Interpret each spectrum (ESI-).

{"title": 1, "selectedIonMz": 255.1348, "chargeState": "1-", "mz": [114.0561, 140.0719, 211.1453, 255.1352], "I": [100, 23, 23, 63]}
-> The ion is C12H19N2O4-. Likely class: Carboxylic acids and derivatives.
Fragment ions: 114.0561: C5H8NO2-; 140.0719: C7H10NO2-; 211.1453: C11H19N2O2- (CO2 lost); 255.1352: precursor

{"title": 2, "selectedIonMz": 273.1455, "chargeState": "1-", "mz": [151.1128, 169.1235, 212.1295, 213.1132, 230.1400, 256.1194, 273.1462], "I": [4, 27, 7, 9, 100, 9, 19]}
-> The ion is C12H21N2O5-.
Fragment ions: 169.1235: C10H17O2-; 212.1295: C11H18NO3- (CH3NO2 lost); 213.1132: C11H17O4- (CH4N2O lost); 230.1400: C11H20NO4- (HNCO lost); 256.1194: C12H18NO5- (NH3 lost); 273.1462: precursor

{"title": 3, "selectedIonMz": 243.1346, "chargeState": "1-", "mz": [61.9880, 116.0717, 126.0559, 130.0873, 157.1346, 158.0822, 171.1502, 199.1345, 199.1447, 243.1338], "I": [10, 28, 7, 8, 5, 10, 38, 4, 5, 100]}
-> The ion is C11H19N2O4-. Likely class: Carboxylic acids and derivatives.
Fragment ions: 116.0717: C5H10NO2-; 126.0559: C6H8NO2-; 130.0873: C6H12NO2-; 157.1346: C8H17N2O- (C3H2O3 lost); 158.0822: C7H12NO3- (C4H7NO lost); 171.1502: C9H19N2O- (C2O3 lost); 199.1447: C10H19N2O2- (CO2 lost); 243.1338: precursor

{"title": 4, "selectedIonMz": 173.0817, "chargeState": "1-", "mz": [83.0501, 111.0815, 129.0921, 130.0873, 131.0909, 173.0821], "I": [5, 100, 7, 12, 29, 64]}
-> The ion is C8H13O4-.
Fragment ions: 83.0501: C5H7O- (C3H6O3 lost); 111.0815: C7H11O- (CH2O3 lost); 129.0921: C7H13O2- (CO2 lost); 173.0821: precursor

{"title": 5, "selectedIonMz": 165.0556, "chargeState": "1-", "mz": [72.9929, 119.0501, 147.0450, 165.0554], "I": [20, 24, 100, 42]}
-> The ion is C9H9O3-.
Fragment ions: 72.9929: C2HO3- (C7H8 lost); 119.0501: C8H7O- (CH2O2 lost); 147.0450: C9H7O2- (H2O lost); 165.0554: precursor

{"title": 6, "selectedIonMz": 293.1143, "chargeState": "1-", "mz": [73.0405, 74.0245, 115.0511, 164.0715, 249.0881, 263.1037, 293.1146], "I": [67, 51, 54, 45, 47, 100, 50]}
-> Likely formula C14H18N2O5 ([M-H]-, ion C14H17N2O5-). Likely class: Carboxylic acids and derivatives.
Structure candidates for C14H18N2O5 [M-H]-, most likely first: CC(=O)NC(CO)C(=O)NC(Cc1ccccc1)C(=O)O 0.44; something else 0.56
Fragment ions: 73.0405: C2H5N2O-; 74.0245: C2H4NO2-; 115.0511: C4H7N2O2-; 164.0715: C9H10NO2-; 249.0881: C12H13N2O4- (C2H4O lost); 263.1037: C13H15N2O4- (CH2O lost); 293.1146: precursor

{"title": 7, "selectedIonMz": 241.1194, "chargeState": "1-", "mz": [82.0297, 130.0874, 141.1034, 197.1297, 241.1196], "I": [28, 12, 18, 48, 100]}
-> Likely formula C11H18N2O4 ([M-H]-, ion C11H17N2O4-). Likely class: Carboxylic acids and derivatives.
Structure candidates for C11H18N2O4 [M-H]-, most likely first: Pyroglutamylleucine, CC(C)CC(NC(=O)C1CCC(=O)N1)C(=O)O 0.41; PyroglutamylIsoleucine, CCC(C)C(NC(=O)C1CCC(=O)N1)C(=O)O 0.28; 2-[(5-oxopyrrolidine-2-carbonyl)amino]hexanoic acid, CCCCC(NC(=O)C1CCC(=O)N1)C(=O)O 0.05; something else 0.26
Fragment ions: 82.0297: C4H4NO-; 130.0874: C6H12NO2-; 141.1034: C7H13N2O-; 197.1297: C10H17N2O2- (CO2 lost); 241.1196: precursor

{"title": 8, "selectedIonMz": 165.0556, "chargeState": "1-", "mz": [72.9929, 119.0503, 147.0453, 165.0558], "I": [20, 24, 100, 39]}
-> The ion is C9H9O3-.
Fragment ions: 72.9929: C2HO3- (C7H8 lost); 119.0503: C8H7O- (CH2O2 lost); 147.0453: C9H7O2- (H2O lost); 165.0558: precursor

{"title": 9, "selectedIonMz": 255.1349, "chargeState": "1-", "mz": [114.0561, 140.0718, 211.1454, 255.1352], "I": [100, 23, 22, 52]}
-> The ion is C12H19N2O4-. Likely class: Carboxylic acids and derivatives.
Fragment ions: 114.0561: C5H8NO2-; 140.0718: C7H10NO2-; 211.1454: C11H19N2O2- (CO2 lost); 255.1352: precursor

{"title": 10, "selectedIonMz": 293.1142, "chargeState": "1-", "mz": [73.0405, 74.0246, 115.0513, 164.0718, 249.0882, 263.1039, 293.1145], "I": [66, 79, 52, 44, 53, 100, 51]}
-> Likely formula C14H18N2O5 ([M-H]-, ion C14H17N2O5-). Likely class: Carboxylic acids and derivatives.
Structure candidates for C14H18N2O5 [M-H]-, most likely first: CC(=O)NC(CO)C(=O)NC(Cc1ccccc1)C(=O)O 0.44; something else 0.56
Fragment ions: 73.0405: C2H5N2O-; 74.0246: C2H4NO2-; 115.0513: C4H7N2O2-; 164.0718: C9H10NO2-; 249.0882: C12H13N2O4- (C2H4O lost); 263.1039: C13H15N2O4- (CH2O lost); 293.1145: precursor

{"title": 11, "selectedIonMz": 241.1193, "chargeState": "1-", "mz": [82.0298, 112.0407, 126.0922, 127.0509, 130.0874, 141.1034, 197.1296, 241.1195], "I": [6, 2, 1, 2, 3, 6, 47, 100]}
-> The ion is C11H17N2O4-. Likely class: Carboxylic acids and derivatives.
Fragment ions: 82.0298: C4H4NO-; 130.0874: C6H12NO2-; 141.1034: C7H13N2O-; 197.1296: C10H17N2O2- (CO2 lost); 241.1195: precursor

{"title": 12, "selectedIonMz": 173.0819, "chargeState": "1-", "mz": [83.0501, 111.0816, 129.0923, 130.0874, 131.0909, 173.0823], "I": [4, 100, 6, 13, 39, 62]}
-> The ion is C8H13O4-.
Fragment ions: 83.0501: C5H7O- (C3H6O3 lost); 111.0816: C7H11O- (CH2O3 lost); 129.0923: C7H13O2- (CO2 lost); 173.0823: precursor

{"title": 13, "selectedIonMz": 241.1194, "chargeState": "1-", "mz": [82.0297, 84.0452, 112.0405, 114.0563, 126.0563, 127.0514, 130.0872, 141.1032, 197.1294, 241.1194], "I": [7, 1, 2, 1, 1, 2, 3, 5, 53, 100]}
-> The ion is C11H17N2O4-. Likely class: Carboxylic acids and derivatives.
Fragment ions: 82.0297: C4H4NO-; 130.0872: C6H12NO2-; 141.1032: C7H13N2O-; 197.1294: C10H17N2O2- (CO2 lost); 241.1194: precursor

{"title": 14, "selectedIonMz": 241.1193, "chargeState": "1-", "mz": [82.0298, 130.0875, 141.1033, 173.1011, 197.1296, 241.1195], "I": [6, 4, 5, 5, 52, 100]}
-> Likely formula C11H18N2O4 ([M-H]-, ion C11H17N2O4-). Likely class: Carboxylic acids and derivatives.
Structure candidates for C11H18N2O4 [M-H]-, most likely first: Pyroglutamylleucine, CC(C)CC(NC(=O)C1CCC(=O)N1)C(=O)O 0.41; PyroglutamylIsoleucine, CCC(C)C(NC(=O)C1CCC(=O)N1)C(=O)O 0.28; 2-[(5-oxopyrrolidine-2-carbonyl)amino]hexanoic acid, CCCCC(NC(=O)C1CCC(=O)N1)C(=O)O 0.05; something else 0.26
Fragment ions: 82.0298: C4H4NO-; 130.0875: C6H12NO2-; 141.1033: C7H13N2O-; 197.1296: C10H17N2O2- (CO2 lost); 241.1195: precursor

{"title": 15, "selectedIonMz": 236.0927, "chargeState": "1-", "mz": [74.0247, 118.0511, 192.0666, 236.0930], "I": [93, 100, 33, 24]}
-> Best structure, with high confidence: phenylacetylthreonine, CC(O)C(NC(=O)Cc1ccccc1)C(=O)O (C12H15NO4, [M-H]-). Likely class: Carboxylic acids and derivatives.
Structure candidates for C12H15NO4 [M-H]-, most likely first: phenylacetylthreonine, CC(O)C(NC(=O)Cc1ccccc1)C(=O)O 0.93; something else 0.07
Fragment ions: 74.0247: C2H4NO2- glycinate; 118.0511: C4H8NO3-; 192.0666: C10H10NO3- (C2H4O lost); 236.0930: precursor

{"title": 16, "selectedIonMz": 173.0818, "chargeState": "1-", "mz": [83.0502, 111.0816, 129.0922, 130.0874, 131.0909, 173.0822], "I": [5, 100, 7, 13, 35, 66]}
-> The ion is C8H13O4-.
Fragment ions: 83.0502: C5H7O- (C3H6O3 lost); 111.0816: C7H11O- (CH2O3 lost); 129.0922: C7H13O2- (CO2 lost); 173.0822: precursor

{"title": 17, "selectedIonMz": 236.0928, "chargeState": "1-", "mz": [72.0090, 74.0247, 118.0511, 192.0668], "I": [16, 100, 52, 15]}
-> Best structure, with high confidence: phenylacetylthreonine, CC(O)C(NC(=O)Cc1ccccc1)C(=O)O (C12H15NO4, [M-H]-). Likely class: Carboxylic acids and derivatives.
Structure candidates for C12H15NO4 [M-H]-, most likely first: phenylacetylthreonine, CC(O)C(NC(=O)Cc1ccccc1)C(=O)O 0.93; something else 0.07
Fragment ions: 72.0090: C2H2NO2-; 74.0247: C2H4NO2- glycinate; 118.0511: C4H8NO3-; 192.0668: C10H10NO3- (C2H4O lost)

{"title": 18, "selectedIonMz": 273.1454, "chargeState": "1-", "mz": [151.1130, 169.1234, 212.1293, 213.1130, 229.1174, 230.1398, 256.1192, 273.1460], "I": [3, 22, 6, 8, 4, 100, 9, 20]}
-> The ion is C12H21N2O5-.
Fragment ions: 169.1234: C10H17O2-; 212.1293: C11H18NO3- (CH3NO2 lost); 213.1130: C11H17O4- (CH4N2O lost); 230.1398: C11H20NO4- (HNCO lost); 256.1192: C12H18NO5- (NH3 lost); 273.1460: precursor

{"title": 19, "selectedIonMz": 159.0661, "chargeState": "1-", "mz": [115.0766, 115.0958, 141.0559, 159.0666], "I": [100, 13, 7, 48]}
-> Likely formula C7H12O4 ([M-H]-, ion C7H11O4-).
Fragment ions: 115.0766: C6H11O2- (CO2 lost); 141.0559: C7H9O3- (H2O lost); 159.0666: precursor

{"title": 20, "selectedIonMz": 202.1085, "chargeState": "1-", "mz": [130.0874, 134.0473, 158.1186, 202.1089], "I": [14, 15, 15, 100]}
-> Likely formula C9H17NO4 ([M-H]-, ion C9H16NO4-). Likely class: Carboxylic acids and derivatives.
Structure candidates for C9H17NO4 [M-H]-, most likely first: 2-[(2-methoxyacetyl)amino]-3-methylpentanoic acid, CCC(C)C(NC(=O)COC)C(=O)O 0.14; N-Lactoyl-leucine (N-Lac-Leu), CC(C)CC(NC(=O)C(C)O)C(=O)O 0.08; 6-(2-carboxyethylamino)hexanoic acid, O=C(O)CCCCCNCCC(=O)O 0.05; something else 0.73
Fragment ions: 130.0874: C6H12NO2- (C3H4O2 lost); 158.1186: C8H16NO2- (CO2 lost); 202.1089: precursor
